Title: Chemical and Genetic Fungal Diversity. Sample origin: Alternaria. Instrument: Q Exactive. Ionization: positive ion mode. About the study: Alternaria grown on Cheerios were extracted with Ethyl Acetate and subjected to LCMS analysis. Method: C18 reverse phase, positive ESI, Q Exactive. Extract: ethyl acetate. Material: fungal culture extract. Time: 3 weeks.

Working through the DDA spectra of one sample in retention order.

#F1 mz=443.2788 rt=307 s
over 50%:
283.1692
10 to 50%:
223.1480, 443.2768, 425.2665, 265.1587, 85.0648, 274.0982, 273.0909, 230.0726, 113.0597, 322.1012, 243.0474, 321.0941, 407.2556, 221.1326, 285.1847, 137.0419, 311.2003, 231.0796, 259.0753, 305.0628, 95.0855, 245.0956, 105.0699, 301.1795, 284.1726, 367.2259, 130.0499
Ion formula C27H39O5+; adduct and structure open.
Peak formulas, by exact mass: 443.2768: precursor; 367.2259: C24H31O3+ (C3H8O2 lost); 311.2003: C21H27O2+; 301.1795: C19H25O3+; 285.1847: C19H25O2+; 283.1692: C19H23O2+; 265.1587: C19H21O+; 231.0796: C17H11O+; 230.0726: C17H10O+•; 223.1480: C17H19+; 221.1326: C17H17+; 113.0597: C6H9O2+; 105.0699: C8H9+; 95.0855: C7H11+; 85.0648: C5H9O+

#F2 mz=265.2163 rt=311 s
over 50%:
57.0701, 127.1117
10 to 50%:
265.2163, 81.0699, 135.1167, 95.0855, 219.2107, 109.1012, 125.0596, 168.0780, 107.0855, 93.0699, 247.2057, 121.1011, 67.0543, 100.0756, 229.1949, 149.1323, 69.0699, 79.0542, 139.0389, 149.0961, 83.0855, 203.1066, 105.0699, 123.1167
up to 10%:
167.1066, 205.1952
Ion formula C17H29O2+; adduct and structure open.
Peak formulas, by exact mass: 265.2163: precursor; 247.2057: C17H27O+ (H2O lost); 229.1949: C17H25+ (2 H2O lost); 219.2107: C16H27+ (CH2O2 lost); 205.1952: C15H25+ (C2H4O2 lost); 167.1066: C10H15O2+ (C7H14 lost); 149.1323: C11H17+; 149.0961: C10H13O+; 135.1167: C10H15+; 127.1117: C8H15O+; 125.0596: C7H9O2+; 123.1167: C9H15+; 109.1012: C8H13+; 107.0855: C8H11+; 105.0699: C8H9+; 95.0855: C7H11+; 93.0699: C7H9+; 83.0855: C6H11+; 81.0699: C6H9+; 79.0542: C6H7+; 69.0699: C5H9+; 67.0543: C5H7+; 57.0701: C4H9+

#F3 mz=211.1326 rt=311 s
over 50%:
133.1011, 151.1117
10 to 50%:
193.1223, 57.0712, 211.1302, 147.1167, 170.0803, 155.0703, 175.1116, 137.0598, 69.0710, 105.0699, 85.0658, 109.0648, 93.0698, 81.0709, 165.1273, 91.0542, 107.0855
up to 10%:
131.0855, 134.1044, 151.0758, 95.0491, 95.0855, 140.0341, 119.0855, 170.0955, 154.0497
[M+H]+ of Jasmonic acid (C12H18O3); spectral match. CCC=CCC1C(=O)CCC1CC(=O)O. Class: Lipids and lipid-like molecules / Fatty Acyls.
Peak formulas, by exact mass: 193.1223: C12H17O2+ (H2O lost); 175.1116: C12H15O+ (2 H2O lost); 165.1273: C11H17O+ (CH2O2 lost); 155.0703: C8H11O3+ (C4H8 lost); 151.1117: C10H15O+ (C2H4O2 lost); 151.0758: C9H11O2+ (C3H8O lost); 147.1167: C11H15+ (CH2O2 + H2O lost); 137.0598: C8H9O2+ (C4H10O lost); 133.1011: C10H13+ (C2H6O3 lost); 131.0855: C10H11+ (C2H8O3 lost); 119.0855: C9H11+ (C3H8O3 lost); 109.0648: C7H9O+; 107.0855: C8H11+; 105.0699: C8H9+; 95.0855: C7H11+; 95.0491: C6H7O+; 93.0698: C7H9+; 91.0542: C7H7+; 85.0658: C5H9O+

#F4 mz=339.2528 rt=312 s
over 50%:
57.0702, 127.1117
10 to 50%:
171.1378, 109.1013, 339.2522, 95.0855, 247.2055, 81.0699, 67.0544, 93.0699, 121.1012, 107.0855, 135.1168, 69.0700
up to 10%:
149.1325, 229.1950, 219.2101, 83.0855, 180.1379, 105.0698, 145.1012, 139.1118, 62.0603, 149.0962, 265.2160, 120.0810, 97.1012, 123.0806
Ion formula C20H35O4+; adduct and structure open.
Peak formulas, by exact mass: 339.2522: precursor; 265.2160: C17H29O2+ (C3H6O2 lost); 247.2055: C17H27O+ (C3H8O3 lost); 229.1950: C17H25+; 219.2101: C16H27+; 171.1378: C10H19O2+; 149.1325: C11H17+; 149.0962: C10H13O+; 145.1012: C11H13+; 139.1118: C9H15O+; 135.1168: C10H15+; 127.1117: C8H15O+; 123.0806: C8H11O+; 109.1013: C8H13+; 107.0855: C8H11+; 105.0698: C8H9+; 97.1012: C7H13+; 95.0855: C7H11+; 93.0699: C7H9+; 83.0855: C6H11+; 81.0699: C6H9+; 69.0700: C5H9+; 67.0544: C5H7+; 57.0702: C4H9+

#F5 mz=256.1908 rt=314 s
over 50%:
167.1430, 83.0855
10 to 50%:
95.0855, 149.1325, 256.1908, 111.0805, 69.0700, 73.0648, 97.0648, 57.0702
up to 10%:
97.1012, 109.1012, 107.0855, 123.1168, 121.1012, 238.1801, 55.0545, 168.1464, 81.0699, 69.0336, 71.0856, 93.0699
Ion formula C14H26NO3+; adduct and structure open.
Peak formulas, by exact mass: 256.1908: precursor; 238.1801: C14H24NO2+ (H2O lost); 167.1430: C11H19O+ (C3H7NO2 lost); 149.1325: C11H17+; 123.1168: C9H15+; 111.0805: C7H11O+; 109.1012: C8H13+; 107.0855: C8H11+; 97.1012: C7H13+; 97.0648: C6H9O+; 95.0855: C7H11+; 83.0855: C6H11+; 73.0648: C4H9O+; 69.0700: C5H9+; 57.0702: C4H9+; 55.0545: C4H7+

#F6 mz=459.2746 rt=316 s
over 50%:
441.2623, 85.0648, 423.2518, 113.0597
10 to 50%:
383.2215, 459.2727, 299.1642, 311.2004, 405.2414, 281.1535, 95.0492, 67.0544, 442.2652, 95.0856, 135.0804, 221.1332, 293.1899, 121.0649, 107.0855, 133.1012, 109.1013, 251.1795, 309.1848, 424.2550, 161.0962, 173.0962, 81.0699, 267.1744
Ion formula C27H39O6+; adduct and structure open.
Peak formulas, by exact mass: 459.2727: precursor; 441.2623: C27H37O5+ (H2O lost); 423.2518: C27H35O4+ (2 H2O lost); 405.2414: C27H33O3+ (3 H2O lost); 383.2215: C24H31O4+ (C3H8O2 lost); 311.2004: C21H27O2+; 309.1848: C21H25O2+; 299.1642: C19H23O3+; 293.1899: C21H25O+; 281.1535: C19H21O2+; 267.1744: C19H23O+; 251.1795: C19H23+; 221.1332: C17H17+; 173.0962: C12H13O+; 161.0962: C11H13O+; 135.0804: C9H11O+; 133.1012: C10H13+; 121.0649: C8H9O+; 113.0597: C6H9O2+; 109.1013: C8H13+; 107.0855: C8H11+; 95.0856: C7H11+; 95.0492: C6H7O+; 85.0648: C5H9O+; 81.0699: C6H9+; 67.0544: C5H7+

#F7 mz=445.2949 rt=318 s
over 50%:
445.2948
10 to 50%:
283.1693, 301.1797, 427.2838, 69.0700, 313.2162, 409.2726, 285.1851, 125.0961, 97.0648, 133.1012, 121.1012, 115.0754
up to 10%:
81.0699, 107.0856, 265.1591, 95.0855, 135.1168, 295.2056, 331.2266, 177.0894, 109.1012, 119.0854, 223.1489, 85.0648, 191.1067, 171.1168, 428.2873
Ion formula C27H41O5+; adduct and structure open.
Peak formulas, by exact mass: 445.2948: precursor; 427.2838: C27H39O4+ (H2O lost); 409.2726: C27H37O3+ (2 H2O lost); 331.2266: C21H31O3+; 313.2162: C21H29O2+; 301.1797: C19H25O3+; 295.2056: C21H27O+; 285.1851: C19H25O2+; 283.1693: C19H23O2+; 223.1489: C17H19+; 191.1067: C12H15O2+; 171.1168: C13H15+; 135.1168: C10H15+; 133.1012: C10H13+; 125.0961: C8H13O+; 119.0854: C9H11+; 115.0754: C6H11O2+; 109.1012: C8H13+; 107.0856: C8H11+; 97.0648: C6H9O+; 95.0855: C7H11+; 85.0648: C5H9O+; 81.0699: C6H9+; 69.0700: C5H9+

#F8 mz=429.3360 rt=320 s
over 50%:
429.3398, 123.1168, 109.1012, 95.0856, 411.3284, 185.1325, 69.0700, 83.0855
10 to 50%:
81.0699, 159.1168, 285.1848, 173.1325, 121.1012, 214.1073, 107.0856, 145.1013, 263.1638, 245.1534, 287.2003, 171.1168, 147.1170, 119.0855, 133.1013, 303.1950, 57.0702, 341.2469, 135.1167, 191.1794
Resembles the [M+H]+ spectrum of ergocalciferol (C=C1CCC(O)CC1=CC=C1CCCC2(C)C1CCC2C(C)C=CC(C)C(C)C, m/z 397.3465); the precursor differs by +O2. Formula C28H44O3, [M+H]+. The link is tentative.
Peak formulas, by exact mass: 429.3398: precursor; 341.2469: C23H33O2+ (C5H12O lost); 285.1848: C19H25O2+; 245.1534: C16H21O2+; 185.1325: C14H17+; 173.1325: C13H17+; 171.1168: C13H15+; 159.1168: C12H15+; 147.1170: C11H15+; 145.1013: C11H13+; 135.1167: C10H15+; 133.1013: C10H13+; 123.1168: C9H15+; 119.0855: C9H11+; 109.1012: C8H13+; 107.0856: C8H11+; 95.0856: C7H11+; 83.0855: C6H11+; 81.0699: C6H9+; 69.0700: C5H9+; 57.0702: C4H9+

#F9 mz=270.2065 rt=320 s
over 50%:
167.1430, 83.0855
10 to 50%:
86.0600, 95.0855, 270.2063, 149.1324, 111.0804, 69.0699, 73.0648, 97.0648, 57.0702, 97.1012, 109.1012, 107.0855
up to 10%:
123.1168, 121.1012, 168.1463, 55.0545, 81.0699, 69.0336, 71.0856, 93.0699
Ion formula C15H28NO3+; adduct and structure open.
Peak formulas, by exact mass: 270.2063: precursor; 167.1430: C11H19O+; 149.1324: C11H17+; 123.1168: C9H15+; 111.0804: C7H11O+; 109.1012: C8H13+; 107.0855: C8H11+; 97.1012: C7H13+; 97.0648: C6H9O+; 95.0855: C7H11+; 86.0600: C4H8NO+; 83.0855: C6H11+; 81.0699: C6H9+; 73.0648: C4H9O+; 69.0699: C5H9+; 69.0336: C4H5O+; 57.0702: C4H9+; 55.0545: C4H7+

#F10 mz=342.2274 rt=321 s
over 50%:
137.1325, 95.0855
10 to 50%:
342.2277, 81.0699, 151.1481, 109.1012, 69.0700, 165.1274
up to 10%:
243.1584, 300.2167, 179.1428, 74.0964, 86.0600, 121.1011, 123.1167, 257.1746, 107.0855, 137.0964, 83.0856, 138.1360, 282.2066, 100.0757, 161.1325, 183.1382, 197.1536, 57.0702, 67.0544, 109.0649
Ion formula C18H32NO5+; adduct and structure open.
Peak formulas, by exact mass: 342.2277: precursor; 300.2167: C16H30NO4+ (C2H2O lost); 282.2066: C16H28NO3+ (C2H4O2 lost); 257.1746: C14H25O4+ (C4H7NO lost); 243.1584: C13H23O4+ (C5H9NO lost); 197.1536: C12H21O2+; 183.1382: C11H19O2+; 179.1428: C12H19O+; 165.1274: C11H17O+; 161.1325: C12H17+; 151.1481: C11H19+; 137.1325: C10H17+; 137.0964: C9H13O+; 123.1167: C9H15+; 109.1012: C8H13+; 109.0649: C7H9O+; 107.0855: C8H11+; 100.0757: C5H10NO+; 95.0855: C7H11+; 86.0600: C4H8NO+; 83.0856: C6H11+; 81.0699: C6H9+; 74.0964: C4H12N+; 69.0700: C5H9+; 67.0544: C5H7+; 57.0702: C4H9+

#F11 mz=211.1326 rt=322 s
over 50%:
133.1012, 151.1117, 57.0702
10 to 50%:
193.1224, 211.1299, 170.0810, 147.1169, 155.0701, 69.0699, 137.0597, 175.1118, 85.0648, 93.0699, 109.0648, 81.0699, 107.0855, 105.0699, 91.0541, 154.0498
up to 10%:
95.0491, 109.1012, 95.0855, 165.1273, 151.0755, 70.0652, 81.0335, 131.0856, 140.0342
[M+H]+ of Jasmonic acid (C12H18O3); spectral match. CCC=CCC1C(=O)CCC1CC(=O)O. Compound class: Lipids and lipid-like molecules / Fatty Acyls.
Peak formulas, by exact mass: 193.1224: C12H17O2+ (H2O lost); 175.1118: C12H15O+ (2 H2O lost); 165.1273: C11H17O+ (CH2O2 lost); 155.0701: C8H11O3+ (C4H8 lost); 151.1117: C10H15O+ (C2H4O2 lost); 151.0755: C9H11O2+ (C3H8O lost); 147.1169: C11H15+ (CH2O2 + H2O lost); 137.0597: C8H9O2+ (C4H10O lost); 133.1012: C10H13+ (C2H6O3 lost); 131.0856: C10H11+ (C2H8O3 lost); 109.1012: C8H13+; 109.0648: C7H9O+; 107.0855: C8H11+; 105.0699: C8H9+; 95.0855: C7H11+; 95.0491: C6H7O+; 93.0699: C7H9+; 91.0541: C7H7+; 85.0648: C5H9O+; 81.0699: C6H9+; 69.0699: C5H9+; 57.0702: C4H9+

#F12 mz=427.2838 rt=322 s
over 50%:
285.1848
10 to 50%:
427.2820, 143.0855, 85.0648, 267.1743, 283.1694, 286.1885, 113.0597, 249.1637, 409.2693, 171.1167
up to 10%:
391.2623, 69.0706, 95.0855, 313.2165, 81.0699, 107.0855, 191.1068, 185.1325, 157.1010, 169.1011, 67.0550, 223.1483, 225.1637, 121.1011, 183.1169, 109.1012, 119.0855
Ion formula C27H39O4+; adduct and structure open.
Peak formulas, by exact mass: 427.2820: precursor; 391.2623: C27H35O2+ (2 H2O lost); 313.2165: C21H29O2+; 285.1848: C19H25O2+; 283.1694: C19H23O2+; 267.1743: C19H23O+; 249.1637: C19H21+; 225.1637: C17H21+; 223.1483: C17H19+; 191.1068: C12H15O2+; 185.1325: C14H17+; 183.1169: C14H15+; 171.1167: C13H15+; 169.1011: C13H13+; 157.1010: C12H13+; 143.0855: C11H11+; 119.0855: C9H11+; 113.0597: C6H9O2+; 109.1012: C8H13+; 107.0855: C8H11+; 95.0855: C7H11+; 85.0648: C5H9O+; 81.0699: C6H9+; 69.0706: C5H9+; 67.0550: C5H7+
